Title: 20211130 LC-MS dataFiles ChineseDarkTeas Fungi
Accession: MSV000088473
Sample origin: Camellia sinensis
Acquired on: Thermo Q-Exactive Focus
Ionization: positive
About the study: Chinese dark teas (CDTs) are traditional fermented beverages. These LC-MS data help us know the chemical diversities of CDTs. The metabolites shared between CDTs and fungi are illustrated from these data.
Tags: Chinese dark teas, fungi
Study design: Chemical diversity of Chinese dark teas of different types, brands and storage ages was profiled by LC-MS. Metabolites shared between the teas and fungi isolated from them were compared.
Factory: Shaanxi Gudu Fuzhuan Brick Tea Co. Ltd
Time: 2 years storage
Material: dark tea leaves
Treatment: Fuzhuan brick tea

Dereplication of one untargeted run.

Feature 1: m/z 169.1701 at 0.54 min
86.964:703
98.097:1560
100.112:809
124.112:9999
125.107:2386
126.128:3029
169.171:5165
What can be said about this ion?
C10H21N2+; most likely C10H20N2 as [M+H]+. No structure assigned. Confidence 0.88.
Annotated peaks: m/z 98.097 C6H12N+ loss of C4H9N; m/z 100.112 C6H14N+ loss of C4H7N; m/z 124.112 C8H14N+ loss of C2H7N; m/z 125.107 C7H13N2+ loss of C3H8; m/z 126.128 C8H16N+ loss of C2H5N; m/z 169.171 C10H21N2+ precursor

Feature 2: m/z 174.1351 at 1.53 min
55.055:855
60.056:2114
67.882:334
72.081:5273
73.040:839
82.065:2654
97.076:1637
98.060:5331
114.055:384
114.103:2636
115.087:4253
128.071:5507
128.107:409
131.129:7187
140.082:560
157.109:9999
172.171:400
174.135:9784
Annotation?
C6H16N5O+; most likely C6H15N5O as [M+H]+. No structure assigned. Confidence 0.99.
Structure candidates for C6H15N5O [M+H]+, most likely first: 4-(diaminomethylideneamino)butylurea, N=C(N)NCCCCNC(N)=O (in silico): 20%; something else: 80%
Annotated peaks: m/z 72.081 C4H10N+; m/z 73.040 C2H5N2O+; m/z 97.076 C5H9N2+ loss of CH7N3O; m/z 114.103 C5H12N3+ loss of CH4N2O; m/z 115.087 C5H11N2O+ loss of CH5N3; m/z 131.129 C5H15N4+ loss of HNCO; m/z 157.109 C6H13N4O+ loss of NH3; m/z 174.135 C6H16N5O+ precursor

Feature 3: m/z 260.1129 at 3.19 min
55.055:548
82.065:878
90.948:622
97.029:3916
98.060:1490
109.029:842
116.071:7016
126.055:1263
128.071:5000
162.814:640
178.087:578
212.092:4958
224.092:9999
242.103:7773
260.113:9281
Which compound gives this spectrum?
Ion formula C11H18NO6+; adduct and structure open. Confidence 0.99.
Annotated peaks: m/z 55.055 C4H7+; m/z 82.065 C5H8N+; m/z 97.029 C5H5O2+; m/z 98.060 C5H8NO+; m/z 109.029 C6H5O2+; m/z 116.071 C5H10NO2+; m/z 126.055 C6H8NO2+; m/z 128.071 C6H10NO2+; m/z 178.087 C10H12NO2+ loss of CH6O4; m/z 212.092 C10H14NO4+ loss of CH4O2; m/z 224.092 C11H14NO4+ loss of 2 H2O; m/z 242.103 C11H16NO5+ loss of H2O; m/z 260.113 C11H18NO6+ precursor

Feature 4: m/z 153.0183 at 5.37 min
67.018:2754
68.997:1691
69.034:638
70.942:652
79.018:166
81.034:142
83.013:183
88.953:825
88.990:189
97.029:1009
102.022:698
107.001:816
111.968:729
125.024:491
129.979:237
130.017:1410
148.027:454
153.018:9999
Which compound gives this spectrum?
Ion formula C7H5O4+; adduct and structure open. Confidence 0.98.
Structure candidates for C7H6O5 [M+H-H2O]+, most likely first: Phloroglucinol carboxylic acid, O=C(O)c1c(O)cc(O)cc1O: 48%; 4-hydroxy-2-methyl-6-oxopyran-3-carboxylic acid, Cc1oc(=O)cc(O)c1C(=O)O: 15%; 3-hydroxy-6-methyl-4-oxopyran-2-carboxylic acid, Cc1cc(=O)c(O)c(C(=O)O)o1: 4%; something else: 33%
Annotated peaks: m/z 67.018 C4H3O+ loss of C3H2O3; m/z 68.997 C3HO2+ loss of C4H4O2; m/z 69.034 C4H5O+ loss of C3O3; m/z 79.018 C5H3O+ loss of C2H2O3; m/z 81.034 C5H5O+ loss of C2O3; m/z 83.013 C4H3O2+ loss of C3H2O2; m/z 97.029 C5H5O2+ loss of C2O2; m/z 125.024 C6H5O3+ loss of CO; m/z 153.018 C7H5O4+ precursor

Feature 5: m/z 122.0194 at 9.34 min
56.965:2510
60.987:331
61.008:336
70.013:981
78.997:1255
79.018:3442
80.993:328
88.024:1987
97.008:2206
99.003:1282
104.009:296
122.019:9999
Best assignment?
Not annotated.

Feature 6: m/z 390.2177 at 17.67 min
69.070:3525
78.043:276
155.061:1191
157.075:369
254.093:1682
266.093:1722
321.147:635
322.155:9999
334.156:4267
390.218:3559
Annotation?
C24H28N3O2+; most likely C24H27N3O2 as [M+H]+. No structure assigned. Confidence 0.98.
Structure candidates for C24H27N3O2 [M+H]+, most likely first: C=CC(C)(C)c1[nH]c2c(CC=C(C)C)cccc2c1C=c1nc(O)c(=C)[nH]c1=O: 11%; C=CC(C)(C)c1[nH]c2ccc(CC=C(C)C)cc2c1C=c1nc(O)c(=C)[nH]c1=O: 5%; something else: 84%
Annotated peaks: m/z 69.070 C5H9+; m/z 155.061 C10H7N2+; m/z 254.093 C14H12N3O2+; m/z 266.093 C15H12N3O2+; m/z 322.155 C19H20N3O2+ loss of C5H8; m/z 334.156 C20H20N3O2+ loss of C4H8; m/z 390.218 C24H28N3O2+ precursor

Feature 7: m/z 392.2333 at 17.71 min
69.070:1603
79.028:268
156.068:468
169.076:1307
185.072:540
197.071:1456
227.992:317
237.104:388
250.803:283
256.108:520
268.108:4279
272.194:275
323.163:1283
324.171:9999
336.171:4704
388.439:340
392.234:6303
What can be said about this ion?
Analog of neoechinulin A (C=CC(C)(C)c1[nH]c2ccccc2c1C=C1NC(=O)C(C)NC1=O); mass difference +68.0626, +C5H8. Formula C24H29N3O2, [M+H]+. Treat the relationship as a lead only.
Annotated peaks: m/z 69.070 C5H9+; m/z 169.076 C11H9N2+; m/z 185.072 C11H9N2O+; m/z 197.071 C12H9N2O+; m/z 256.108 C14H14N3O2+; m/z 268.108 C15H14N3O2+; m/z 323.163 C19H21N3O2+•; m/z 324.171 C19H22N3O2+ loss of C5H8; m/z 336.171 C20H22N3O2+ loss of C4H8; m/z 392.234 C24H30N3O2+ precursor

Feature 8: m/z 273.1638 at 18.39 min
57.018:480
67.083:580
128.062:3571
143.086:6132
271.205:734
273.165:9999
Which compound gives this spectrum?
Ion formula probably C21H21+. Confidence 0.90.
Annotated peaks: m/z 128.062 C10H8+•; m/z 143.086 C11H11+; m/z 273.165 C21H21+ precursor

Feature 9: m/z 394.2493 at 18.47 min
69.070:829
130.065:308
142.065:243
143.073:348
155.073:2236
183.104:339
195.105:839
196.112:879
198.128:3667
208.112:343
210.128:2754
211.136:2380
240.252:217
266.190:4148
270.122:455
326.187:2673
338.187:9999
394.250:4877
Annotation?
Ion formula C24H32N3O2+; adduct and structure open. Confidence 1.00.
Annotated peaks: m/z 69.070 C5H9+; m/z 155.073 C11H9N+•; m/z 196.112 C14H14N+; m/z 198.128 C14H16N+; m/z 210.128 C15H16N+; m/z 211.136 C15H17N+•; m/z 266.190 C19H24N+; m/z 326.187 C19H24N3O2+ loss of C5H8; m/z 338.187 C20H24N3O2+ loss of C4H8; m/z 394.250 C24H32N3O2+ precursor

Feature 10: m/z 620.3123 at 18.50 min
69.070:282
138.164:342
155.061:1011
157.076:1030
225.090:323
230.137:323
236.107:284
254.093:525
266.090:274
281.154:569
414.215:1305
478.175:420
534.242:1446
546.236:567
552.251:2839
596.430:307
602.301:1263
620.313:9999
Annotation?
Ion formula C38H42N3O5+; adduct and structure open. Confidence 0.98.
Structure candidates for C38H41N3O5 [M+H]+, most likely first: C=CC(C)(C)c1[nH]c2ccccc2c1C=C1NC(=O)C2(CC(C)C=CC2C=Cc2c(O)cc(CC=C(C)C)c(O)c2C=O)NC1=O: 19%; C=CC(C)(C)c1[nH]c2ccccc2c1C=C1NC(=O)C2(CC(C=Cc3c(O)cc(CC=C(C)C)c(O)c3C=O)C=CC2C)NC1=O: 5%; something else: 76%
Annotated peaks: m/z 69.070 C5H9+; m/z 155.061 C10H7N2+; m/z 157.076 C10H9N2+; m/z 225.090 C13H11N3O+•; m/z 236.107 C16H14NO+; m/z 254.093 C14H12N3O2+; m/z 281.154 C19H21O2+; m/z 414.215 C23H30N2O5+•; m/z 552.251 C33H34N3O5+ loss of C5H8; m/z 602.301 C38H40N3O4+ loss of H2O; m/z 620.313 C38H42N3O5+ precursor

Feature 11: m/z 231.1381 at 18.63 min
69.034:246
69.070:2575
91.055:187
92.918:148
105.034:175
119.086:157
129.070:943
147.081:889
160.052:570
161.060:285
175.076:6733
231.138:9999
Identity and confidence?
Ion formula C15H19O2+; adduct and structure open. Confidence 1.00.
Annotated peaks: m/z 69.070 C5H9+; m/z 129.070 C10H9+; m/z 147.081 C10H11O+ loss of C5H8O; m/z 161.060 C10H9O2+ loss of C5H10; m/z 175.076 C11H11O2+ loss of C4H8; m/z 231.138 C15H19O2+ precursor

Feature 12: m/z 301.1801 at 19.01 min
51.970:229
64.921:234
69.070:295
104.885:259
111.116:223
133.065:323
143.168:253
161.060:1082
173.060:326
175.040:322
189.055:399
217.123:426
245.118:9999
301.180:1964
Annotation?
Level 2: C19H24O3 | [M+H]+ | C(C=CC=Cc1c(O)cc(C=CC(C)C)c(O)c1C=O)CC A positional isomer or stereoisomer could give the same spectrum.
Annotated peaks: m/z 69.070 C5H9+; m/z 133.065 C9H9O+; m/z 161.060 C10H9O2+; m/z 173.060 C11H9O2+; m/z 189.055 C11H9O3+; m/z 217.123 C14H17O2+ loss of C5H8O; m/z 245.118 C15H17O3+ loss of C4H8; m/z 301.180 C19H25O3+ precursor

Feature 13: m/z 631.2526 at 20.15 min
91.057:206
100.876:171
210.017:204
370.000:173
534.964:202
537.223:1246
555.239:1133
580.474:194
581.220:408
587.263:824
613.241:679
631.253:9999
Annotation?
Ion C29H36FN6O9+; neutral C29H35FN6O9, RDBE 15; structure open.
Annotated peaks: m/z 587.263 C28H36FN6O7+ loss of CO2; m/z 613.241 C29H34FN6O8+ loss of H2O; m/z 631.253 C29H36FN6O9+ precursor
